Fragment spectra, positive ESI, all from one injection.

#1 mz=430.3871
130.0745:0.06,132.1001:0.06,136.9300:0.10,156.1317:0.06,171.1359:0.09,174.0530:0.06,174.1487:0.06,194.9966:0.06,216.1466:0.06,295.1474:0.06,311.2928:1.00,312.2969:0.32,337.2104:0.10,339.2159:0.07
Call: The ion is C25H52NO4+. RT = 438 s.
Assigned peaks: m/z 311.2928 C20H39O2+; m/z 174.1487 C9H20NO2+

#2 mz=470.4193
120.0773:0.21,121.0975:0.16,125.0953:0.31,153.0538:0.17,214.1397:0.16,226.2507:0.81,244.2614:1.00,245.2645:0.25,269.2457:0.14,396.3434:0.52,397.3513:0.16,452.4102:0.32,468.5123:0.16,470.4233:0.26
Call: Ion formula probably C28H56NO4+. RT = 542 s.
Assigned peaks: m/z 470.4233 C28H56NO4+ precursor; m/z 452.4102 C28H54NO3+ loss of H2O; m/z 396.3434 C24H46NO3+ loss of C4H10O; m/z 269.2457 C17H33O2+; m/z 244.2614 C15H34NO+; m/z 226.2507 C15H32N+; m/z 153.0538 C8H9O3+; m/z 125.0953 C8H13O+

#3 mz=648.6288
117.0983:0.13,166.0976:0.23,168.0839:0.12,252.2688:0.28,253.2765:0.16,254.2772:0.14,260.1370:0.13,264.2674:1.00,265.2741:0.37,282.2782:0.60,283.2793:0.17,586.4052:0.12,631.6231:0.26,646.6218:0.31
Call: Head-group and chain ions give ceramide: Cer 18:1;O2/24:1, C42H81NO3, [M+H]+. RT = 569 s.
Assigned peaks: m/z 282.2782 C18H36NO+; m/z 264.2674 C18H34N+; m/z 252.2688 C17H34N+; m/z 166.0976 C10H14O2+•

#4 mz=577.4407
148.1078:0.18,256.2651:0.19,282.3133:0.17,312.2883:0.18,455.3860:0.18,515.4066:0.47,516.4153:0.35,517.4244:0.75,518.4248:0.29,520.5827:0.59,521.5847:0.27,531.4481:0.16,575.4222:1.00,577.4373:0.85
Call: Not annotated. RT = 625 s

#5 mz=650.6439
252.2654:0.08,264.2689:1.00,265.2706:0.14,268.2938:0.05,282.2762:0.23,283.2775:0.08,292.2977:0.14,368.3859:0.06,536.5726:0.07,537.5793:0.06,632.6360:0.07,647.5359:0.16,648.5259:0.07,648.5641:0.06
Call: Level 3: Cer 18:1;O2/24:0 | C42H83NO3 | [M+H]+. RT = 699 s.
Assigned peaks: m/z 632.6360 C42H82NO2+ loss of H2O; m/z 536.5726 C36H74NO+; m/z 368.3859 C24H50NO+; m/z 292.2977 C20H38N+; m/z 282.2762 C18H36NO+; m/z 264.2689 C18H34N+

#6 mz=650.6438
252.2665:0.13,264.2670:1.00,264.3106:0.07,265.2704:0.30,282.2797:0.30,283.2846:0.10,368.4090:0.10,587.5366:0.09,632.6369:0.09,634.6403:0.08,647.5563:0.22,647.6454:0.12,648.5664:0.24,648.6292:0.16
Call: Fragments are those of a ceramide. Mass fits Cer 18:1;O2/24:0, C42H83NO3, as [M+H]+. Double-bond positions are not determined. RT = 739 s.
Assigned peaks: m/z 282.2797 C18H36NO+; m/z 264.2670 C18H34N+; m/z 252.2665 C17H34N+

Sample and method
Organism or sample type: Homo sapiens
Mass spectrometer: maXis
Material: cystic fibrosis sputum
Treatment: culture in medium at set pH
Dose: pH 8.5
Clinical group: cystic fibrosis
Study: WinCF pH Experiment Dec 2015
Keywords: Cystic Fibrosis
Accession: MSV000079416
